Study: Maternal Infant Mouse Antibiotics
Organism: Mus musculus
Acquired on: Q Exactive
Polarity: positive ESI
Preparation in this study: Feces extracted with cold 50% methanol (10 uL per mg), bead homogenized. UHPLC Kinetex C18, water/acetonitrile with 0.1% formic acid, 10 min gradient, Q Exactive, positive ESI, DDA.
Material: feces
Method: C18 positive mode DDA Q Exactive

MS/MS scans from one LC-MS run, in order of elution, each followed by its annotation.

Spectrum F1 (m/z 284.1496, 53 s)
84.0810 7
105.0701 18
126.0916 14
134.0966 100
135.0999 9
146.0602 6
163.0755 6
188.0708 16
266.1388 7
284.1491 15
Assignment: Likely formula C14H21NO5 ([M+H]+, ion C14H22NO5+). Estimated probability 0.73.
Fragment ions: 84.0810 C5H10N+; 105.0701 C8H9+; 126.0916 C7H12NO+; 134.0966 C9H12N+; 146.0602 C9H8NO+; 163.0755 C10H11O2+; 188.0708 C11H10NO2+ (C3H12O3 lost); 266.1388 C14H20NO4+ (H2O lost); 284.1491 C14H22NO5+ precursor

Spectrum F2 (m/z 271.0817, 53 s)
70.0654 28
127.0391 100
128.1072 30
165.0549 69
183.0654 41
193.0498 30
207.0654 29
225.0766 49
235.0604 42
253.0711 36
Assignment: Formula only (level 4): C12H14O7, [M+H]+.
Fragment ions: 127.0391 C6H7O3+; 165.0549 C9H9O3+; 183.0654 C9H11O4+ (C3H4O3 lost); 193.0498 C10H9O4+ (C2H6O3 lost); 207.0654 C11H11O4+ (CH2O2 + H2O lost); 225.0766 C11H13O5+ (CH2O2 lost); 235.0604 C12H11O5+ (2 H2O lost); 253.0711 C12H13O6+ (H2O lost)

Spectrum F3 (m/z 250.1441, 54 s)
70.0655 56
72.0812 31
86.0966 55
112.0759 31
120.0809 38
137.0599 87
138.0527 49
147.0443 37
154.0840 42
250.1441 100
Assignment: The ion is C14H20NO3+. Estimated probability 0.98.
Fragment ions: 70.0655 C4H8N+; 72.0812 C4H10N+; 86.0966 C5H12N+; 112.0759 C6H10NO+; 120.0809 C8H10N+; 137.0599 C8H9O2+; 147.0443 C9H7O2+; 250.1441 C14H20NO3+ precursor

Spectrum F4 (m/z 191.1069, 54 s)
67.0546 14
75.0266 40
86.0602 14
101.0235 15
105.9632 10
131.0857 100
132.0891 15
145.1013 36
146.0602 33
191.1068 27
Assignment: The ion is C12H15O2+. Estimated probability 1.00.
Fragment ions: 67.0546 C5H7+; 131.0857 C10H11+ (C2H4O2 lost); 145.1013 C11H13+ (CH2O2 lost); 191.1068 C12H15O2+ precursor

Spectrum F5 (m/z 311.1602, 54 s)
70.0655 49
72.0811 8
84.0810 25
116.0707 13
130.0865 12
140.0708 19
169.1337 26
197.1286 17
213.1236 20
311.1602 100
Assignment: Tentative composition C15H23N2O5+. Estimated probability 0.76.
Fragment ions: 70.0655 C4H8N+; 72.0811 C4H10N+; 84.0810 C5H10N+; 116.0707 C5H10NO2+; 130.0865 C6H12NO2+; 140.0708 C7H10NO2+; 169.1337 C9H17N2O+; 197.1286 C10H17N2O2+; 213.1236 C10H17N2O3+ (C5H6O2 lost); 311.1602 C15H23N2O5+ precursor

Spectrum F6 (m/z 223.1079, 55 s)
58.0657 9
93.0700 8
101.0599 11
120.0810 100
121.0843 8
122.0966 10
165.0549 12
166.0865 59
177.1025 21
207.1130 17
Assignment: Neutral formula C11H14N2O3 ([M+H]+); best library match Glycyl-L-phenylalanine, SMILES NCC(=O)NC(Cc1ccccc1)C(=O)O. Stereochemistry is not determined. Class: Organic acids and derivatives > Carboxylic acids and derivatives.
Fragment ions: 58.0657 C3H8N+; 93.0700 C7H9+ (*Cc1ccccc1); 101.0599 C5H9O2+; 120.0810 C8H10N+ phenylalanine immonium; 122.0966 C8H12N+; 165.0549 C9H9O3+ (C2H6N2 lost); 166.0865 C9H12NO2+ (*NC(Cc1ccccc1)C(=O)O); 177.1025 C10H13N2O+ (CH2O2 lost)

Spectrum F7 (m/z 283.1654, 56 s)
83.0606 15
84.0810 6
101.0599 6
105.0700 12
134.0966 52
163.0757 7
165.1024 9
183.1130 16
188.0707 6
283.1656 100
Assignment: Tentative composition C14H23N2O4+. Estimated probability 0.78.
Fragment ions: 83.0606 C4H7N2+; 84.0810 C5H10N+; 101.0599 C5H9O2+; 105.0700 C8H9+; 134.0966 C9H12N+; 163.0757 C10H11O2+; 165.1024 C9H13N2O+; 183.1130 C9H15N2O2+; 188.0707 C11H10NO2+ (C3H13NO2 lost); 283.1656 C14H23N2O4+ precursor

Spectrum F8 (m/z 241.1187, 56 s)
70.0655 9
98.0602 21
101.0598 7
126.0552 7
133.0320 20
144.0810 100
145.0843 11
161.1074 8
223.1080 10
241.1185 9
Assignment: Likely formula C11H16N2O4 ([M+H]+, ion C11H17N2O4+). Class: Carboxylic acids and derivatives. Estimated probability 0.92.
Possible structures for C11H16N2O4 [M+H]+ (probability): 0.20 O=CN1CCCC1C(=O)N1CCCC1C(=O)O (in silico); 0.80 something else
Fragment ions: 70.0655 C4H8N+; 98.0602 C5H8NO+; 101.0598 C5H9O2+; 126.0552 C6H8NO2+; 144.0810 C10H10N+ (CH7NO4 lost); 161.1074 C10H13N2+ (CH4O4 lost); 223.1080 C11H15N2O3+ (H2O lost); 241.1185 C11H17N2O4+ precursor

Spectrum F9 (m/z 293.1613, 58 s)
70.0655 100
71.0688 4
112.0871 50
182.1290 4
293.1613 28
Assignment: Tentative composition C14H21N4O3+. Estimated probability 0.58.
Fragment ions: 70.0655 C4H8N+; 112.0871 C5H10N3+; 293.1613 C14H21N4O3+ precursor

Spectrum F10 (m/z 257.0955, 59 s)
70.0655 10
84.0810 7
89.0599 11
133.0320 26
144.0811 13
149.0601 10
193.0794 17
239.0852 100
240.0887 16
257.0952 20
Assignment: The ion is C11H17N2O3S+. Estimated probability 0.97.
Fragment ions: 70.0655 C4H8N+; 84.0810 C5H10N+; 133.0320 C5H9O2S+; 144.0811 C10H10N+; 149.0601 C9H9O2+; 193.0794 C10H13N2S+ (CH2O2 + H2O lost); 239.0852 C11H15N2O2S+ (H2O lost); 257.0952 C11H17N2O3S+ precursor

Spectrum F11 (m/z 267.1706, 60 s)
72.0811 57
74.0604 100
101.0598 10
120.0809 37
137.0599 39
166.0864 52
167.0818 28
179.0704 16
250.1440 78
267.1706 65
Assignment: The ion is C14H23N2O3+. Class: Phenols. Estimated probability 0.99.
Fragment ions: 72.0811 C4H10N+; 74.0604 C3H8NO+; 101.0598 C5H9O2+; 120.0809 C8H10N+; 137.0599 C8H9O2+; 166.0864 C9H12NO2+; 167.0818 C8H11N2O2+; 179.0704 C10H11O3+ (C4H12N2 lost); 250.1440 C14H20NO3+ (NH3 lost); 267.1706 C14H23N2O3+ precursor

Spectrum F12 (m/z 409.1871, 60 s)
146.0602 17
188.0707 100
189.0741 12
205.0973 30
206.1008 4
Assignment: The ion is C22H25N4O4+. Class: Indoles and derivatives. Estimated probability 0.99.
Possible structures for C11H12N2O2 [2M+H]+ (probability): 0.30 Tryptophan, NC(Cc1c[nH]c2ccccc12)C(=O)O; 0.70 something else
Fragment ions: 146.0602 C9H8NO+; 188.0707 C11H10NO2+; 205.0973 C11H13N2O2+

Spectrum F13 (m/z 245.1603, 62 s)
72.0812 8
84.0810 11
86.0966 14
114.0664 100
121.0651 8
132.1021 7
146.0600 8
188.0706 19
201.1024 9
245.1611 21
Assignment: Likely formula C10H20N4O3 ([M+H]+, ion C10H21N4O3+). Class: Carboxylic acids and derivatives. Estimated probability 0.94.
Possible structures for C10H20N4O3 [M+H]+ (probability): 0.06 CCC(C)C(NC(=O)CN(C)C(=N)N)C(=O)O; 0.06 CC(C)CC(NC(=O)CN(C)C(=N)N)C(=O)O; 0.88 something else
Fragment ions: 72.0812 C4H10N+; 84.0810 C5H10N+; 86.0966 C5H12N+; 114.0664 C4H8N3O+; 121.0651 C8H9O+; 132.1021 C6H14NO2+; 245.1611 C10H21N4O3+ precursor

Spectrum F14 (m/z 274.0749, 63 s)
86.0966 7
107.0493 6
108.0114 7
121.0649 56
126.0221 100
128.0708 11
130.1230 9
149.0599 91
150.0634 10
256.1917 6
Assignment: Likely formula C11H15NO5S ([M+H]+, ion C11H16NO5S+). Estimated probability 0.99.
Possible structures for C11H15NO5S [M+H]+ (probability): 0.19 O=C(CCc1cccc(O)c1)NCCS(=O)(=O)O (in silico); 0.81 something else
Fragment ions: 86.0966 C5H12N+; 107.0493 C7H7O+; 108.0114 C2H6NO2S+; 121.0649 C8H9O+; 126.0221 C2H8NO3S+; 128.0708 C6H10NO2+; 149.0599 C9H9O2+

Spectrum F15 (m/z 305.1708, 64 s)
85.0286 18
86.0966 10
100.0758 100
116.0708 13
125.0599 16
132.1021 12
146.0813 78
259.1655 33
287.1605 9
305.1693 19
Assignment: Likely formula C13H24N2O6 ([M+H]+, ion C13H25N2O6+). Class: Carboxylic acids and derivatives. Estimated probability 1.00.
Fragment ions: 85.0286 C4H5O2+; 86.0966 C5H12N+; 100.0758 C5H10NO+; 116.0708 C5H10NO2+; 125.0599 C7H9O2+; 132.1021 C6H14NO2+; 146.0813 C6H12NO3+; 259.1655 C12H23N2O4+ (CH2O2 lost); 287.1605 C13H23N2O5+ (H2O lost); 305.1693 C13H25N2O6+ precursor

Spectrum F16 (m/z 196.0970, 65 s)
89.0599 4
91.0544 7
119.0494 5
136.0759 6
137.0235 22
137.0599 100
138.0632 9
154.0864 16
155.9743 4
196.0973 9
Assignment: Formula C10H13NO3, ion [M+H]+. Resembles N-Acetyldopamine (Oc1cc(CCNC(C)=O)ccc1O) but not peak for peak; possibly an isomer.
Fragment ions: 89.0599 C4H9O2+; 91.0544 C7H7+; 119.0494 C8H7O+ (C2H7NO2 lost); 137.0599 C8H9O2+ (C2H5NO lost); 154.0864 C8H12NO2+ (C2H2O lost); 196.0973 C10H14NO3+ precursor

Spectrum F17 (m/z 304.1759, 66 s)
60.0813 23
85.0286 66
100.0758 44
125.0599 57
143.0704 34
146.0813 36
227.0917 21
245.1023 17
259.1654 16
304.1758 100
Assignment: Lipid: CAR 7:1;O2 (C14H25NO6, [M+H]+).
Fragment ions: 60.0813 C3H10N+; 85.0286 C4H5O2+; 100.0758 C5H10NO+; 125.0599 C7H9O2+; 143.0704 C7H11O3+; 146.0813 C6H12NO3+; 227.0917 C11H15O5+ (C3H11NO lost); 245.1023 C11H17O6+ (C3H9N lost); 304.1758 C14H26NO6+ precursor

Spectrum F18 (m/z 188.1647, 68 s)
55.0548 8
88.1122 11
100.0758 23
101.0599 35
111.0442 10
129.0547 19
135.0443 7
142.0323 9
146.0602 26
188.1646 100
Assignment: Likely formula C10H21NO2 ([M+H]+, ion C10H22NO2+). Estimated probability 0.97.
Fragment ions: 55.0548 C4H7+; 88.1122 C5H14N+; 100.0758 C5H10NO+ (C5H12O lost); 101.0599 C5H9O2+ (C5H13N lost); 188.1646 C10H22NO2+ precursor

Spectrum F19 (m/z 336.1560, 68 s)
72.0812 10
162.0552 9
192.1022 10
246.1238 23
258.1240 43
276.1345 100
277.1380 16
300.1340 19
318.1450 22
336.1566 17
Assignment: The ion is C16H22N3O5+. Estimated probability 0.93.
Fragment ions: 72.0812 C4H10N+; 162.0552 C9H8NO2+; 192.1022 C11H14NO2+; 246.1238 C13H16N3O2+ (C3H6O3 lost); 258.1240 C14H16N3O2+ (C2H6O3 lost); 276.1345 C14H18N3O3+ (C2H4O2 lost); 300.1340 C16H18N3O3+ (2 H2O lost); 318.1450 C16H20N3O4+ (H2O lost); 336.1566 C16H22N3O5+ precursor

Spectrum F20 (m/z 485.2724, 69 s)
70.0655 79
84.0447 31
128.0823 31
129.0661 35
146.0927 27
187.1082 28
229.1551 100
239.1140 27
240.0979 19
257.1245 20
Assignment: Likely formula C21H36N6O7 ([M+H]+, ion C21H37N6O7+). Estimated probability 0.95.
Possible structures for C21H36N6O7 [M+H]+ (probability): 0.11 CCC(C)C(NC(=O)C1CCCN1C(=O)C(CCC(N)=O)NC(=O)C(N)CCC(N)=O)C(=O)O (in silico); 0.06 CC(C)CC(NC(=O)C1CCCN1C(=O)C(CCC(N)=O)NC(=O)C(N)CCC(N)=O)C(=O)O (in silico); 0.83 something else
Fragment ions: 70.0655 C4H8N+; 84.0447 C4H6NO+; 128.0823 C5H10N3O+; 129.0661 C5H9N2O2+; 146.0927 C5H12N3O2+; 187.1082 C8H15N2O3+; 229.1551 C11H21N2O3+; 239.1140 C10H15N4O3+; 240.0979 C10H14N3O4+; 257.1245 C10H17N4O4+
